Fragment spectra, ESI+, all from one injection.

{"title": "F1", "precursorMz": 692.6912, "z": "1+", "energy": 30, "mzs": [81.0698, 83.0853, 85.1010, 95.0853, 97.1010, 109.1010, 111.1165, 121.1010, 123.1165, 125.1320, 135.1170, 137.1321, 139.1481, 149.1336, 151.1481, 153.1270, 165.1639, 179.1792, 261.2563, 279.2680, 361.3830, 379.3932], "intensities": [0.54, 0.65, 0.19, 1.00, 0.67, 0.95, 0.45, 0.11, 0.51, 0.17, 0.10, 0.22, 0.08, 0.07, 0.20, 0.06, 0.12, 0.07, 0.11, 0.16, 0.19, 0.15], "ann": ["C6H9+", "C6H11+", "C6H13+", "C7H11+", "C7H13+", "C8H13+", "C8H15+", "C9H13+", "C9H15+", "C9H17+", "C10H15+", "C10H17+", "C10H19+", "", "C11H19+", "C10H17O+", "C12H21+", "C13H23+", "C19H33+", "C19H35O+", "C26H49+", "C26H51O+"]}
Tentative composition C45H90NO3+. Eluted at 1225 s.

{"title": "F2", "precursorMz": 675.6646, "z": "1+", "energy": 30, "mzs": [71.0853, 81.0697, 83.0854, 85.1010, 95.0853, 97.1009, 109.1009, 111.1164, 121.1010, 123.1166, 125.1321, 135.1166, 137.1321, 149.1320, 151.1477, 163.1471, 165.1636, 167.1430, 233.2271, 261.2569, 279.2679, 361.3834], "intensities": [0.21, 0.49, 0.81, 0.21, 1.00, 0.68, 0.91, 0.41, 0.08, 0.51, 0.19, 0.11, 0.26, 0.09, 0.17, 0.08, 0.10, 0.06, 0.07, 0.08, 0.15, 0.20], "ann": ["C5H11+", "C6H9+", "C6H11+", "C6H13+", "C7H11+", "C7H13+", "C8H13+", "C8H15+", "C9H13+", "C9H15+", "C9H17+", "C10H15+", "C10H17+", "C11H17+", "C11H19+", "C12H19+", "C12H21+", "C11H19O+", "", "C19H33+", "C19H35O+", ""]}
Tentative composition C45H87O3+. Another ion of the same compound would help confirm this. Eluted at 1226 s.

{"title": "F3", "precursorMz": 808.7405, "z": "1+", "energy": 30, "mzs": [95.0852, 96.0887, 97.1007, 109.1008, 111.1170, 121.1009, 123.1162, 135.1170, 507.4391, 508.4439, 509.4484, 522.4539, 523.4683, 535.4718, 536.4743, 537.4786, 548.4736, 549.4786, 576.5054, 577.5095, 604.5399, 605.5411], "intensities": [0.68, 0.21, 0.30, 0.42, 0.17, 0.27, 0.24, 0.24, 0.40, 1.00, 0.89, 0.18, 0.19, 0.32, 0.78, 0.71, 0.64, 0.66, 0.21, 0.36, 0.28, 0.35], "ann": ["C7H11+", "", "C7H13+", "C8H13+", "C8H15+", "C9H13+", "C9H15+", "C10H15+", "C32H59O4+", "", "", "", "", "C34H63O4+", "", "", "", "", "", "", "C39H72O4+•", ""]}
triacylglycerol; TG 47:1; C50H94O6; [M+NH4]+. Sum composition; the individual chains are not resolved. Eluted at 1228 s.

{"title": "F4", "precursorMz": 932.7691, "z": "1+", "energy": 30, "mzs": [105.0697, 107.0853, 109.1010, 117.0696, 119.0852, 121.1009, 131.0853, 133.1009, 135.1167, 145.1010, 147.1165, 159.1167, 161.1324, 163.1480, 173.1321, 201.1636, 267.2104, 327.2896, 353.3047, 611.5043, 613.5186, 637.5180], "intensities": [0.31, 0.33, 0.29, 0.33, 0.37, 0.42, 0.47, 0.31, 0.29, 0.32, 0.18, 0.30, 0.17, 0.19, 0.21, 0.51, 0.18, 0.15, 0.39, 0.15, 1.00, 0.21], "ann": ["C8H9+", "C8H11+", "C8H13+", "C9H9+", "C9H11+", "C9H13+", "C10H11+", "C10H13+", "C10H15+", "C11H13+", "C11H15+", "C12H15+", "C12H17+", "C12H19+", "C13H17+", "C15H21+", "C20H27+", "C20H39O3+", "C22H41O3+", "C43H65NO+•", "C40H69O4+", "C42H69O4+"]}
Tentative composition C60H102NO6+. Eluted at 1228 s.

{"title": "F5", "precursorMz": 970.7848, "z": "1+", "energy": 30, "mzs": [102.1280, 105.0693, 109.1014, 117.0703, 119.0853, 121.1014, 131.0858, 133.1008, 139.9127, 145.1011, 159.1169, 185.1329, 197.1335, 201.1627, 367.3203, 651.5390], "intensities": [0.75, 0.53, 0.44, 0.43, 0.72, 0.48, 0.50, 0.39, 0.31, 0.50, 0.72, 0.33, 0.43, 0.70, 1.00, 0.88], "ann": ["", "C8H9+", "C8H13+", "C9H9+", "C9H11+", "C9H13+", "C10H11+", "C10H13+", "", "C11H13+", "C12H15+", "C14H17+", "", "C15H21+", "C23H43O3+", ""]}
The ion is C63H104NO6+. Eluted at 1229 s.

{"title": "F6", "precursorMz": 882.7536, "z": "1+", "energy": 30, "mzs": [93.0697, 95.0852, 97.1009, 105.0695, 107.0853, 109.1009, 119.0853, 121.1009, 123.1166, 131.0853, 135.1167, 145.1008, 201.1637, 299.2578, 339.2888, 563.5027, 583.4712, 585.4886, 587.5026, 589.5189, 597.4874, 623.5029], "intensities": [0.19, 0.46, 0.15, 0.15, 0.16, 0.31, 0.19, 0.28, 0.14, 0.20, 0.23, 0.16, 0.27, 0.23, 0.22, 1.00, 0.28, 0.16, 0.29, 0.17, 0.29, 0.22], "ann": ["C7H9+", "C7H11+", "C7H13+", "C8H9+", "C8H11+", "C8H13+", "C9H11+", "C9H13+", "C9H15+", "C10H11+", "C10H15+", "C11H13+", "C15H21+", "C18H35O3+", "C21H39O3+", "C36H67O4+", "C38H63O4+", "", "C38H67O4+", "C38H69O4+", "C39H65O4+", "C41H67O4+"]}
triacylglycerol; TG 53:6; C56H96O6; [M+NH4]+. Eluted at 1230 s.

{"title": "F7", "precursorMz": 830.7227, "z": "1+", "energy": 30, "mzs": [95.0853, 97.1009, 107.0852, 109.1008, 111.1165, 121.1009, 123.1166, 135.1167, 137.1324, 149.1324, 263.2368, 265.2522, 533.4562, 535.4717, 536.4761, 547.4714, 561.4872, 563.5029, 573.4872, 575.5023, 589.5173, 601.5182], "intensities": [0.48, 0.27, 0.11, 0.37, 0.12, 0.23, 0.28, 0.20, 0.10, 0.12, 0.14, 0.10, 0.97, 1.00, 0.10, 0.46, 0.83, 0.11, 0.51, 0.27, 0.15, 0.57], "ann": ["C7H11+", "C7H13+", "C8H11+", "C8H13+", "C8H15+", "C9H13+", "C9H15+", "C10H15+", "C10H17+", "C11H17+", "C18H31O+", "C18H33O+", "C34H61O4+", "C34H63O4+", "", "C35H63O4+", "C36H65O4+", "C36H67O4+", "C37H65O4+", "C37H67O4+", "C38H69O4+", "C39H69O4+"]}
Likely formula C52H92O6 ([M+NH4]+, ion C52H96NO6+). Likely class: Glycerolipids. Eluted at 1230 s.

{"title": "F8", "precursorMz": 958.7856, "z": "1+", "energy": 30, "mzs": [105.0696, 107.0853, 109.1009, 117.0695, 119.0852, 121.1009, 131.0853, 133.1009, 135.1165, 145.1010, 147.1166, 159.1167, 161.1321, 173.1322, 185.1324, 201.1634, 267.2106, 353.3045, 361.2734, 637.5177, 639.5339, 645.4843], "intensities": [0.33, 0.25, 0.30, 0.33, 0.45, 0.35, 0.49, 0.35, 0.27, 0.34, 0.21, 0.27, 0.27, 0.25, 0.17, 0.45, 0.17, 0.39, 0.22, 0.29, 1.00, 0.24], "ann": ["C8H9+", "C8H11+", "C8H13+", "C9H9+", "C9H11+", "C9H13+", "C10H11+", "C10H13+", "C10H15+", "C11H13+", "C11H15+", "C12H15+", "C12H17+", "C13H17+", "C14H17+", "C15H21+", "C20H27+", "C22H41O3+", "C23H37O3+", "C42H69O4+", "C42H71O4+", ""]}
Level 3: TG 59:10 | C62H100O6 | [M+NH4]+. Eluted at 1230 s.

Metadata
Sample origin: Caenorhabditis elegans
Mass spectrometer: Thermo Orbitrap ID-X Tribrid
Genotype: wild type
Time: day 1 adult
Medium: NGM plates with OP50, 51 mM NaCl
Material: whole worms (day 1 adults)
Method: positive mode lipidomics, C18
Sample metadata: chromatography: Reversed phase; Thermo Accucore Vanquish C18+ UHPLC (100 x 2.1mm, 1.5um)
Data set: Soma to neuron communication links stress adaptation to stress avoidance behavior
